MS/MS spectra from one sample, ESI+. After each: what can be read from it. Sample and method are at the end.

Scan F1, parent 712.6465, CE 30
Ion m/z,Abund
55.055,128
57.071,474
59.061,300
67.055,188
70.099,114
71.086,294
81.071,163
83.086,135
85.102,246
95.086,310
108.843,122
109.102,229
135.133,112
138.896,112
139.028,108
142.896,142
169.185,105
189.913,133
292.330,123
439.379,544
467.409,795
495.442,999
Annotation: Level 3: TG 40:0 | C43H82O6 | [M+NH4]+. Sum composition; the individual chains are not resolved.
Peaks: 55.055: C4H7+ | 57.071: C4H9+ | 67.055: C5H7+ | 71.086: C5H11+ | 81.071: C6H9+ | 83.086: C6H11+ | 85.102: C6H13+ | 95.086: C7H11+ | 109.102: C8H13+ | 439.379: C27H51O4+ | 495.442: C31H59O4+

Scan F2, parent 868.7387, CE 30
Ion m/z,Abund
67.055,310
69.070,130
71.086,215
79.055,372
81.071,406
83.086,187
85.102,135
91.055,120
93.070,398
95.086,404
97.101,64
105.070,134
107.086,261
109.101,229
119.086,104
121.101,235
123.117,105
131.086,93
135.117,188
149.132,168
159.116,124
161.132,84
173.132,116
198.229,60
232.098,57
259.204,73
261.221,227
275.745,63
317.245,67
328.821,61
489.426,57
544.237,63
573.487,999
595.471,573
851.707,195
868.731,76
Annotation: Level 3: TG 52:6 | C55H94O6 | [M+NH4]+.
Peaks: 67.055: C5H7+ | 69.070: C5H9+ | 71.086: C5H11+ | 79.055: C6H7+ | 81.071: C6H9+ | 83.086: C6H11+ | 85.102: C6H13+ | 91.055: C7H7+ | 93.070: C7H9+ | 95.086: C7H11+ | 97.101: C7H13+ | 105.070: C8H9+ | 107.086: C8H11+ | 109.101: C8H13+ | 119.086: C9H11+ | 121.101: C9H13+ | 123.117: C9H15+ | 131.086: C10H11+ | 135.117: C10H15+ | 149.132: C11H17+ | 159.116: C12H15+ | 232.098: C13H14NO3+

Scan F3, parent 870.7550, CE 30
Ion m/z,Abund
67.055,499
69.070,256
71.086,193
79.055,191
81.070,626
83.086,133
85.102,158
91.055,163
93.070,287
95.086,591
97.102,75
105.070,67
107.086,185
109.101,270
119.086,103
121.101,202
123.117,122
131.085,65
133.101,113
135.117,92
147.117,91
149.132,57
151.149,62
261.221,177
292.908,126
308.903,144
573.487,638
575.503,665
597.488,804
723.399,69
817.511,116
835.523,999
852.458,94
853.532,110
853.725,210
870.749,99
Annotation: Level 3: TG 52:5 | C55H96O6 | [M+NH4]+.
Peaks: 67.055: C5H7+ | 69.070: C5H9+ | 71.086: C5H11+ | 79.055: C6H7+ | 81.070: C6H9+ | 83.086: C6H11+ | 85.102: C6H13+ | 91.055: C7H7+ | 93.070: C7H9+ | 95.086: C7H11+ | 97.102: C7H13+ | 105.070: C8H9+ | 107.086: C8H11+ | 109.101: C8H13+ | 119.086: C9H11+ | 121.101: C9H13+ | 123.117: C9H15+ | 131.085: C10H11+ | 133.101: C10H13+ | 135.117: C10H15+ | 147.117: C11H15+ | 149.132: C11H17+ | 151.149: C11H19+ | 261.221: C18H29O+ | 870.749: precursor
